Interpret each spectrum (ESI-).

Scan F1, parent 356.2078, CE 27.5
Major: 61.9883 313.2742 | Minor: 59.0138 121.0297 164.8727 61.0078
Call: Composition C18H30NO6-; not identified further. Estimated probability 0.90.
Annotated peaks: m/z 59.0138 C2H3O2-; m/z 121.0297 C7H5O2-

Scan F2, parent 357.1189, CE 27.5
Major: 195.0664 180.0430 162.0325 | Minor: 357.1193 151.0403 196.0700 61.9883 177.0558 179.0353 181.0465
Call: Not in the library, but it fragments like Syringin (COc1cc(C=CCO)cc(OC)c1OC1OC(CO)C(O)C(O)C1O) offset by -14.0157 = -CH2. 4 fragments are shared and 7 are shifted. So [M-H]- of C16H22O9. Most simply one CH2 fewer (demethylated form or lower homolog), position undetermined. The scaffold is a hypothesis.
Annotated peaks: m/z 151.0403 C8H7O3-; m/z 162.0325 C9H6O3-•; m/z 177.0558 C10H9O3-; m/z 179.0353 C9H7O4-; m/z 180.0430 C9H8O4-•; m/z 195.0664 C10H11O4-; m/z 357.1193 C16H21O9- (precursor)

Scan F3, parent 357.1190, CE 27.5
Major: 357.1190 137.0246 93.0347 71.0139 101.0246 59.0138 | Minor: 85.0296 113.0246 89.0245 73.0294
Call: Likely formula C16H22O9 ([M-H]-, ion C16H21O9-). Estimated probability 1.00.
Annotated peaks: m/z 59.0138 C2H3O2-; m/z 71.0139 C3H3O2-; m/z 73.0294 C3H5O2-; m/z 85.0296 C4H5O2-; m/z 89.0245 C3H5O3-; m/z 93.0347 C6H5O-; m/z 101.0246 C4H5O3-; m/z 113.0246 C5H5O3-; m/z 137.0246 C7H5O3-; m/z 357.1190 C16H21O9- (precursor)

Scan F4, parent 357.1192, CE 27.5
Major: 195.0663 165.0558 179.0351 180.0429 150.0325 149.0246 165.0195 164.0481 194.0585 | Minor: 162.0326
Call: Likely formula C16H22O9 ([M-H]-, ion C16H21O9-). Estimated probability 0.99.
Annotated peaks: m/z 149.0246 C8H5O3-; m/z 150.0325 C8H6O3-•; m/z 164.0481 C9H8O3-•; m/z 165.0195 C8H5O4-; m/z 165.0558 C9H9O3-; m/z 179.0351 C9H7O4-; m/z 180.0429 C9H8O4-•; m/z 194.0585 C10H10O4-•; m/z 195.0663 C10H11O4-

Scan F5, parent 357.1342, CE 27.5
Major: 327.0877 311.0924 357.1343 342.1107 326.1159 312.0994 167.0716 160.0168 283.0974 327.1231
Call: Composition C20H21O6-; not identified further. Estimated probability 1.00.
Annotated peaks: m/z 167.0716 C9H11O3-; m/z 283.0974 C17H15O4-; m/z 311.0924 C18H15O5-; m/z 326.1159 C19H18O5-•; m/z 327.0877 C18H15O6-; m/z 327.1231 C19H19O5-; m/z 342.1107 C19H18O6-•; m/z 357.1343 C20H21O6- (precursor)

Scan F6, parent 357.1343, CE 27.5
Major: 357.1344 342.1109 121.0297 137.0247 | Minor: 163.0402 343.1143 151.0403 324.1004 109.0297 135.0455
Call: Likely formula C20H22O6 ([M-H]-, ion C20H21O6-). Likely class: Furanoid lignans. Estimated probability 0.99.
Chance of each structure for C20H22O6 [M-H]-: 0.30 COc1ccc(C2OCC3C(c4ccc(OC)c(O)c4)OCC23)cc1O; 0.10 pinoresinol, COc1cc(C2OCC3C(c4ccc(O)c(OC)c4)OCC23)ccc1O; 0.06 COc1cc(C2OCC3COCC32c2ccc(O)c(OC)c2)ccc1O; 0.04 COc1cc2ccc1Oc1cc(ccc1O)C(O)CC(=O)CCCC2O; 0.50 other
Annotated peaks: m/z 109.0297 C6H5O2-; m/z 121.0297 C7H5O2-; m/z 135.0455 C8H7O2-; m/z 137.0247 C7H5O3-; m/z 151.0403 C8H7O3-; m/z 163.0402 C9H7O3-; m/z 342.1109 C19H18O6-•; m/z 357.1344 C20H21O6- (precursor)

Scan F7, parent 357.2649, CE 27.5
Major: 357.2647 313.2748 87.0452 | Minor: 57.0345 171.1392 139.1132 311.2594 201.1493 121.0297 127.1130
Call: Composition C20H37O5-; not identified further. Estimated probability 0.99.
Annotated peaks: m/z 57.0345 C3H5O-; m/z 87.0452 C4H7O2-; m/z 121.0297 C7H5O2-; m/z 127.1130 C8H15O-; m/z 139.1132 C9H15O-; m/z 171.1392 C10H19O2-; m/z 201.1493 C11H21O3-; m/z 311.2594 C19H35O3-; m/z 313.2748 C19H37O3-; m/z 357.2647 C20H37O5- (precursor)

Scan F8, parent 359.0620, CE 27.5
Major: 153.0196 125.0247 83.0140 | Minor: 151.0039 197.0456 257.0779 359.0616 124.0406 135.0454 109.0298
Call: Likely formula C14H16O11 ([M-H]-, ion C14H15O11-). Likely class: Organooxygen compounds. Estimated probability 0.97.
Chance of each structure for C14H16O11 [M-H]-: 0.09 O=C(O)C(=O)c1c(O)cc(OC2OC(CO)C(O)C(O)C2O)cc1O (in silico); 0.04 O=C(O)C(=O)c1c(O)cc(O)cc1OC1OC(CO)C(O)C(O)C1O (in silico); 0.87 other
Annotated peaks: m/z 83.0140 C4H3O2-; m/z 109.0298 C6H5O2-; m/z 125.0247 C6H5O3-; m/z 135.0454 C8H7O2-; m/z 153.0196 C7H5O4-; m/z 197.0456 C9H9O5-; m/z 359.0616 C14H15O11- (precursor)

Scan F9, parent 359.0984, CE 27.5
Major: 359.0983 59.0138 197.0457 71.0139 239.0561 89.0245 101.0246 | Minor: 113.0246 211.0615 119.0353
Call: Composition C15H19O10-; not identified further. Likely class: Tannins. Estimated probability 0.99.
Annotated peaks: m/z 59.0138 C2H3O2-; m/z 71.0139 C3H3O2-; m/z 89.0245 C3H5O3-; m/z 101.0246 C4H5O3-; m/z 113.0246 C5H5O3-; m/z 119.0353 C4H7O4-; m/z 197.0457 C9H9O5-; m/z 211.0615 C10H11O5-; m/z 239.0561 C11H11O6-; m/z 359.0983 C15H19O10- (precursor)

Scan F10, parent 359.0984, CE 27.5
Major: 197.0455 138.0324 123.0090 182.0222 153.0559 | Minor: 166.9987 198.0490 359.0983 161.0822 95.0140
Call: Likely formula C15H20O10 ([M-H]-, ion C15H19O10-). Likely class: Tannins. Estimated probability 0.99.
Annotated peaks: m/z 138.0324 C7H6O3-•; m/z 153.0559 C8H9O3-; m/z 182.0222 C8H6O5-•; m/z 197.0455 C9H9O5-; m/z 359.0983 C15H19O10- (precursor)

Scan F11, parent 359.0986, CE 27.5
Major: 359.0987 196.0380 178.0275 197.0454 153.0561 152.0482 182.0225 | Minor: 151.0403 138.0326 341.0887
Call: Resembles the [M-H]- spectrum of gentisic acid 5-O-beta-glucoside (O=C(O)c1cc(OC2OC(CO)C(O)C(O)C2O)ccc1O, m/z 315.0722); the precursor differs by +C2H4O. 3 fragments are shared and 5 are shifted. Ion C15H19O10-, neutral C15H20O10. The scaffold is a hypothesis. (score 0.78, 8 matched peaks).
Annotated peaks: m/z 151.0403 C8H7O3-; m/z 152.0482 C8H8O3-•; m/z 153.0561 C8H9O3-; m/z 196.0380 C9H8O5-•; m/z 197.0454 C9H9O5-; m/z 359.0987 C15H19O10- (precursor)

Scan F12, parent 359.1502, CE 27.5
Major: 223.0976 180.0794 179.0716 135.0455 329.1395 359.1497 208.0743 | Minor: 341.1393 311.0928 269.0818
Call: Composition C20H23O6-; not identified further. Estimated probability 1.00.
Annotated peaks: m/z 135.0455 C8H7O2-; m/z 179.0716 C10H11O3-; m/z 180.0794 C10H12O3-•; m/z 208.0743 C11H12O4-•; m/z 223.0976 C12H15O4-; m/z 269.0818 C16H13O4-; m/z 311.0928 C18H15O5-; m/z 329.1395 C19H21O5-; m/z 341.1393 C20H21O5-; m/z 359.1497 C20H23O6- (precursor)

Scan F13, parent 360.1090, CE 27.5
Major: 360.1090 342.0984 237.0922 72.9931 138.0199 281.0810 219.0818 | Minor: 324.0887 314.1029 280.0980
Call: Composition C18H18NO7-; not identified further. Estimated probability 0.96.
Annotated peaks: m/z 72.9931 C2HO3-; m/z 138.0199 C6H4NO3-; m/z 219.0818 C16H11O-; m/z 237.0922 C16H13O2-; m/z 280.0980 C17H14NO3-; m/z 314.1029 C17H16NO5-; m/z 324.0887 C18H14NO5-; m/z 342.0984 C18H16NO6-; m/z 360.1090 C18H18NO7- (precursor)

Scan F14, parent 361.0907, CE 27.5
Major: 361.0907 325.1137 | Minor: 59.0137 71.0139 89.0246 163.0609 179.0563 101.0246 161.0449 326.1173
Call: Ion formula probably C12H22ClO10-. Estimated probability 0.80.
Annotated peaks: m/z 59.0137 C2H3O2-; m/z 71.0139 C3H3O2-; m/z 89.0246 C3H5O3-; m/z 101.0246 C4H5O3-; m/z 161.0449 C6H9O5-; m/z 163.0609 C6H11O5-; m/z 179.0563 C6H11O6-; m/z 325.1137 C12H21O10-; m/z 361.0907 C12H22ClO10- (precursor)

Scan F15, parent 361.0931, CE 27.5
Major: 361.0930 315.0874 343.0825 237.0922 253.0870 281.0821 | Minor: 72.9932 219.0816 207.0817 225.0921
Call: Composition C18H17O8-; not identified further. Estimated probability 1.00.
Annotated peaks: m/z 72.9932 C2HO3-; m/z 207.0817 C15H11O-; m/z 219.0816 C16H11O-; m/z 225.0921 C15H13O2-; m/z 237.0922 C16H13O2-; m/z 253.0870 C16H13O3-; m/z 281.0821 C17H13O4-; m/z 315.0874 C17H15O6-; m/z 343.0825 C18H15O7-; m/z 361.0930 C18H17O8- (precursor)

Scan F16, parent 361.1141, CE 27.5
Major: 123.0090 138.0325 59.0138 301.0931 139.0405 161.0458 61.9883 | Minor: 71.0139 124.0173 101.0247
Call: Composition C15H21O10-; not identified further. Likely class: Organooxygen compounds. Estimated probability 1.00.
Annotated peaks: m/z 59.0138 C2H3O2-; m/z 71.0139 C3H3O2-; m/z 101.0247 C4H5O3-; m/z 124.0173 C6H4O3-•; m/z 138.0325 C7H6O3-•; m/z 139.0405 C7H7O3-; m/z 161.0458 C6H9O5-; m/z 301.0931 C13H17O8-

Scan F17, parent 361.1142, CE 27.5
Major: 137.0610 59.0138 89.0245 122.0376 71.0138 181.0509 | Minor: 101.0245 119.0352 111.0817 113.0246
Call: Composition C15H21O10-; not identified further. Estimated probability 1.00.
Annotated peaks: m/z 59.0138 C2H3O2-; m/z 71.0138 C3H3O2-; m/z 89.0245 C3H5O3-; m/z 101.0245 C4H5O3-; m/z 111.0817 C7H11O-; m/z 113.0246 C5H5O3-; m/z 119.0352 C4H7O4-; m/z 122.0376 C7H6O2-•; m/z 137.0610 C8H9O2-; m/z 181.0509 C9H9O4-

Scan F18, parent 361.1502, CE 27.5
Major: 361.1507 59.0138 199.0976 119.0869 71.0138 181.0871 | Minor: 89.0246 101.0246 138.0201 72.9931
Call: Composition C16H25O9-; not identified further. Estimated probability 1.00.
Annotated peaks: m/z 59.0138 C2H3O2-; m/z 71.0138 C3H3O2-; m/z 72.9931 C2HO3-; m/z 89.0246 C3H5O3-; m/z 101.0246 C4H5O3-; m/z 119.0869 C9H11-; m/z 181.0871 C10H13O3-; m/z 199.0976 C10H15O4-; m/z 361.1507 C16H25O9- (precursor)

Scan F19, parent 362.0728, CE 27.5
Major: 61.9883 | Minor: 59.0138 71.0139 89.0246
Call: The ion is best explained as C13H16NO11-.
Annotated peaks: m/z 59.0138 C2H3O2-

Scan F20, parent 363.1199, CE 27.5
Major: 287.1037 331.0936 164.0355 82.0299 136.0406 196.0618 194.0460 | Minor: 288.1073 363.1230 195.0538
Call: Likely formula C17H20N2O7 ([M-H]-, ion C17H19N2O7-). Estimated probability 0.93.
Annotated peaks: m/z 82.0299 C4H4NO-; m/z 136.0406 C7H6NO2-; m/z 164.0355 C8H6NO3-; m/z 194.0460 C9H8NO4-; m/z 196.0618 C9H10NO4-; m/z 287.1037 C15H15N2O4-; m/z 331.0936 C16H15N2O6-; m/z 363.1230 C17H19N2O7- (precursor)

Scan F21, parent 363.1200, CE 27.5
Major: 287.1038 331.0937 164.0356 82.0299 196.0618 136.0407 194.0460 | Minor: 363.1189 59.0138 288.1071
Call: Likely formula C17H20N2O7 ([M-H]-, ion C17H19N2O7-). Estimated probability 0.93.
Annotated peaks: m/z 59.0138 C2H3O2-; m/z 82.0299 C4H4NO-; m/z 136.0407 C7H6NO2-; m/z 164.0356 C8H6NO3-; m/z 194.0460 C9H8NO4-; m/z 196.0618 C9H10NO4-; m/z 287.1038 C15H15N2O4-; m/z 331.0937 C16H15N2O6-; m/z 363.1189 C17H19N2O7- (precursor)

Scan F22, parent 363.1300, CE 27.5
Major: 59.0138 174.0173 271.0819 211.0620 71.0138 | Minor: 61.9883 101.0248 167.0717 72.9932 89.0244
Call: Composition C15H23O10-; not identified further. Estimated probability 0.99.
Annotated peaks: m/z 59.0138 C2H3O2-; m/z 71.0138 C3H3O2-; m/z 72.9932 C2HO3-; m/z 89.0244 C3H5O3-; m/z 101.0248 C4H5O3-; m/z 167.0717 C9H11O3-; m/z 174.0173 C6H6O6-•; m/z 211.0620 C10H11O5-; m/z 271.0819 C12H15O7-

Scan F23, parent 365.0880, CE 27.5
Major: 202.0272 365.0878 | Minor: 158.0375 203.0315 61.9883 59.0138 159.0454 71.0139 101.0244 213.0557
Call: C17H18O9, seen as [M-H]-. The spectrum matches 1-hydroxy-4-[(2S,3R,4S,5S,6R)-3,4,5-trihydroxy-6-(hydroxymethyl)oxan-2-yl]oxynaphthalene-2-carboxylic acid, O=C(O)c1cc(OC2OC(CO)C(O)C(O)C2O)c2ccccc2c1O (MSI level 2). Stereochemistry is not determined. Class: Organooxygen compounds. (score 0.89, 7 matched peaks).
Annotated peaks: m/z 158.0375 C10H6O2-•; m/z 159.0454 C10H7O2-; m/z 202.0272 C11H6O4-•; m/z 213.0557 C13H9O3-; m/z 365.0878 C17H17O9- (precursor)

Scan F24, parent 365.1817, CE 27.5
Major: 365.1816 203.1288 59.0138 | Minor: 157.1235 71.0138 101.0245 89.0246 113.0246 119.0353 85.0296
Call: Likely formula C16H30O9 ([M-H]-, ion C16H29O9-). Estimated probability 0.99.
Annotated peaks: m/z 59.0138 C2H3O2-; m/z 71.0138 C3H3O2-; m/z 85.0296 C4H5O2-; m/z 89.0246 C3H5O3-; m/z 101.0245 C4H5O3-; m/z 113.0246 C5H5O3-; m/z 119.0353 C4H7O4-; m/z 157.1235 C9H17O2-; m/z 203.1288 C10H19O4-; m/z 365.1816 C16H29O9- (precursor)

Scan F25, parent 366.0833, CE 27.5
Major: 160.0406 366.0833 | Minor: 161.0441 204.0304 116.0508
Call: Likely formula C16H17NO9 ([M-H]-, ion C16H16NO9-). Estimated probability 1.00.
Chance of each structure for C16H17NO9 [M-H]-: 0.35 Xanthurenate-8-O-glucoside, O=C(O)c1cc(O)c2cccc(OC3OC(CO)C(O)C(O)C3O)c2n1; 0.16 Zeanoside B, O=C(O)c1cc(=O)[nH]c2c(OC3OC(CO)C(O)C(O)C3O)cccc12; 0.03 O=C(O)c1cc(OC2OC(CO)C(O)C(O)C2O)nc2c(O)cccc12 (in silico); 0.46 other
Annotated peaks: m/z 160.0406 C9H6NO2-; m/z 204.0304 C10H6NO4-; m/z 366.0833 C16H16NO9- (precursor)

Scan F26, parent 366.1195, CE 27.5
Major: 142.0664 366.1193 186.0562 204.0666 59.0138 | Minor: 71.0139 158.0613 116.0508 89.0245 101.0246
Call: Likely formula C17H21NO8 ([M-H]-, ion C17H20NO8-). Likely class: Indoles and derivatives. Estimated probability 0.99.
Chance of each structure for C17H21NO8 [M-H]-: 0.22 O=C(O)C(Cc1c[nH]c2ccccc12)OC1OC(CO)C(O)C(O)C1O (in silico); 0.05 O=C(OC1OC(CO)C(O)C(O)C1O)C(O)Cc1cc2ccccc2[nH]1; 0.73 other
Annotated peaks: m/z 59.0138 C2H3O2-; m/z 71.0139 C3H3O2-; m/z 89.0245 C3H5O3-; m/z 101.0246 C4H5O3-; m/z 116.0508 C8H6N-; m/z 142.0664 C10H8N-; m/z 158.0613 C10H8NO-; m/z 186.0562 C11H8NO2-; m/z 204.0666 C11H10NO3-; m/z 366.1193 C17H20NO8- (precursor)

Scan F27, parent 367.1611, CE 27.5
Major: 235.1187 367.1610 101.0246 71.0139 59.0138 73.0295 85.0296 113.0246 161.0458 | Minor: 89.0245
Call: Likely formula C15H28O10 ([M-H]-, ion C15H27O10-). Estimated probability 0.99.
Annotated peaks: m/z 59.0138 C2H3O2-; m/z 71.0139 C3H3O2-; m/z 73.0295 C3H5O2-; m/z 85.0296 C4H5O2-; m/z 89.0245 C3H5O3-; m/z 101.0246 C4H5O3-; m/z 113.0246 C5H5O3-; m/z 161.0458 C6H9O5-; m/z 235.1187 C10H19O6-; m/z 367.1610 C15H27O10- (precursor)

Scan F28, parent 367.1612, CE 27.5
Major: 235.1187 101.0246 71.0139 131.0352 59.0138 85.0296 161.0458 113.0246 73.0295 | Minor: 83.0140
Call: Composition C15H27O10-; not identified further. Estimated probability 1.00.
Annotated peaks: m/z 59.0138 C2H3O2-; m/z 71.0139 C3H3O2-; m/z 73.0295 C3H5O2-; m/z 83.0140 C4H3O2-; m/z 85.0296 C4H5O2-; m/z 101.0246 C4H5O3-; m/z 113.0246 C5H5O3-; m/z 131.0352 C5H7O4-; m/z 161.0458 C6H9O5-; m/z 235.1187 C10H19O6-

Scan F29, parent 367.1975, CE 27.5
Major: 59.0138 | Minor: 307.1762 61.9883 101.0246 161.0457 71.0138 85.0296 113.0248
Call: Level 3: related to the [M+HCOO]- ion of 2-(hydroxymethyl)-6-(3-hydroxy-6-methylheptoxy)oxane-3,4,5-triol, CC(C)CCC(O)CCOC1OC(CO)C(O)C(O)C1O, with +CH2 (+14.0157 Da). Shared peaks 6, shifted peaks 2. That gives C15H30O7 ([M+HCOO]-). Probably one more CH2 (methylated form or homolog); the site is not known. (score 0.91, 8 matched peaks).
Annotated peaks: m/z 59.0138 C2H3O2-; m/z 71.0138 C3H3O2-; m/z 85.0296 C4H5O2-; m/z 101.0246 C4H5O3-; m/z 113.0248 C5H5O3-; m/z 161.0457 C6H9O5-; m/z 307.1762 C14H27O7-

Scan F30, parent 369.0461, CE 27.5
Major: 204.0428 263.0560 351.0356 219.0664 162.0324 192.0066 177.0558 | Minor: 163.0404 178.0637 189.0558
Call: Likely formula C15H14O11 ([M-H]-, ion C15H13O11-). Likely class: Benzene and substituted derivatives. Estimated probability 1.00.
Annotated peaks: m/z 162.0324 C9H6O3-•; m/z 163.0404 C9H7O3-; m/z 177.0558 C10H9O3-; m/z 178.0637 C10H10O3-•; m/z 189.0558 C11H9O3-; m/z 204.0428 C11H8O4-•; m/z 219.0664 C12H11O4-; m/z 263.0560 C13H11O6-; m/z 351.0356 C15H11O10-

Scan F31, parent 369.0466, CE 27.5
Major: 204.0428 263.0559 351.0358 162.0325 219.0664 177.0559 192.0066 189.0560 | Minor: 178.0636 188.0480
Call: Composition C15H13O11-; not identified further. Likely class: Benzene and substituted derivatives. Estimated probability 1.00.
Annotated peaks: m/z 162.0325 C9H6O3-•; m/z 177.0559 C10H9O3-; m/z 178.0636 C10H10O3-•; m/z 188.0480 C11H8O3-•; m/z 189.0560 C11H9O3-; m/z 204.0428 C11H8O4-•; m/z 219.0664 C12H11O4-; m/z 263.0559 C13H11O6-; m/z 351.0358 C15H11O10-

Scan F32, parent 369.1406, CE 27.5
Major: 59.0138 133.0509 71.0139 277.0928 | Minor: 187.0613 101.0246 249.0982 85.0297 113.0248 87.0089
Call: Composition C14H25O11-; not identified further. Estimated probability 0.99.
Annotated peaks: m/z 59.0138 C2H3O2-; m/z 71.0139 C3H3O2-; m/z 85.0297 C4H5O2-; m/z 87.0089 C3H3O3-; m/z 101.0246 C4H5O3-; m/z 113.0248 C5H5O3-; m/z 133.0509 C5H9O4-; m/z 187.0613 C8H11O5-; m/z 249.0982 C10H17O7-; m/z 277.0928 C11H17O8-

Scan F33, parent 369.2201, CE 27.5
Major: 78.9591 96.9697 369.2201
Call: Likely formula C20H35O4P ([M-H]-, ion C20H34O4P-). Likely class: Prenol lipids. Estimated probability 0.98.
Chance of each structure for C20H35O4P [M-H]-: 0.25 CC(C)=CCCC(C)=CCCC(C)=CCCC(C)=CCOP(=O)(O)O; 0.03 C=C1CCC2C(C)(C)CCCC2(C)C1CCC(C)=CCOP(=O)(O)O (in silico); 0.72 other
Annotated peaks: m/z 78.9591 O3P-; m/z 96.9697 H2O4P-; m/z 369.2201 C20H34O4P- (precursor)

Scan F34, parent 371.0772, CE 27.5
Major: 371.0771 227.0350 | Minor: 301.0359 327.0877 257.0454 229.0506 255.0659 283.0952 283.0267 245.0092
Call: Likely formula C19H16O8 ([M-H]-, ion C19H15O8-). Estimated probability 0.99.
Annotated peaks: m/z 227.0350 C13H7O4-; m/z 229.0506 C13H9O4-; m/z 255.0659 C15H11O4-; m/z 257.0454 C14H9O5-; m/z 301.0359 C15H9O7-; m/z 327.0877 C18H15O6-; m/z 371.0771 C19H15O8- (precursor)

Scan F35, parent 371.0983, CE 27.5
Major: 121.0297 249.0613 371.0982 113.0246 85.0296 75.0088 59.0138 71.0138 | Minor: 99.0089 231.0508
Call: [M-H]-, C16H20O10, O=C(OCC(O)COC1OC(C(=O)O)C(O)C(O)C1O)c1ccccc1, 6-(3-benzoyloxy-2-hydroxypropoxy)-3,4,5-trihydroxyoxane-2-carboxylic acid [level 2] Stereochemistry is not determined. Class: Organic oxygen compounds / Organooxygen compounds.
Annotated peaks: m/z 59.0138 C2H3O2-; m/z 71.0138 C3H3O2-; m/z 75.0088 C2H3O3-; m/z 85.0296 C4H5O2-; m/z 99.0089 C4H3O3-; m/z 113.0246 C5H5O3-; m/z 121.0297 C7H5O2-; m/z 231.0508 C9H11O7-; m/z 249.0613 C9H13O8-; m/z 371.0982 C16H19O10- (precursor)

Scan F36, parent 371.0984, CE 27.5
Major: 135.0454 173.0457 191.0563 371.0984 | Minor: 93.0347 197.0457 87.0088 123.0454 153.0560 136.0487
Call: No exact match. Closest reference: Cryptochlorogenic acid, O=C(C=Cc1ccc(O)c(O)c1)OC1C(O)CC(O)(C(=O)O)CC1O ([M-H]- 353.0878), shifted by +18.0106 (+H2O). (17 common, 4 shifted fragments) Ion formula C16H19O10-. Likely change: water added: a hydrated form, or a less dehydrated ion of the same compound. The link is tentative.
Annotated peaks: m/z 87.0088 C3H3O3-; m/z 93.0347 C6H5O-; m/z 123.0454 C7H7O2-; m/z 135.0454 C8H7O2-; m/z 153.0560 C8H9O3-; m/z 173.0457 C7H9O5-; m/z 191.0563 C7H11O6-; m/z 197.0457 C9H9O5-; m/z 371.0984 C16H19O10- (precursor)

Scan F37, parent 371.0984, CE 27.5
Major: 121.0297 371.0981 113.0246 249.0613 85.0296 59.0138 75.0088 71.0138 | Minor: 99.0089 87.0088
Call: 6-(3-benzoyloxy-2-hydroxypropoxy)-3,4,5-trihydroxyoxane-2-carboxylic acid, C16H20O10, [M-H]-, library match (level 2). SMILES O=C(OCC(O)COC1OC(C(=O)O)C(O)C(O)C1O)c1ccccc1 Regioisomers cannot be ruled out by MS2. Class: Organic oxygen compounds / Organooxygen compounds.
Annotated peaks: m/z 59.0138 C2H3O2-; m/z 71.0138 C3H3O2-; m/z 75.0088 C2H3O3-; m/z 85.0296 C4H5O2-; m/z 87.0088 C3H3O3-; m/z 99.0089 C4H3O3-; m/z 113.0246 C5H5O3-; m/z 121.0297 C7H5O2-; m/z 249.0613 C9H13O8-; m/z 371.0981 C16H19O10- (precursor)

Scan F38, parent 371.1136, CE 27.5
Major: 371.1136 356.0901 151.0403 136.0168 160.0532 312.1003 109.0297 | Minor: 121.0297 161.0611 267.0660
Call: Composition C20H19O7-; not identified further. Estimated probability 1.00.
Annotated peaks: m/z 109.0297 C6H5O2-; m/z 121.0297 C7H5O2-; m/z 136.0168 C7H4O3-•; m/z 151.0403 C8H7O3-; m/z 160.0532 C10H8O2-•; m/z 161.0611 C10H9O2-; m/z 267.0660 C16H11O4-; m/z 312.1003 C18H16O5-•; m/z 356.0901 C19H16O7-•; m/z 371.1136 C20H19O7- (precursor)

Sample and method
Organism listed for the study: Quercus aliena var. acutiserrata
Acquired on: Q Exactive
Dataset: Reference metabolome of Quercus aliena var. acutiserrata, several tissues, redundant spectra removed
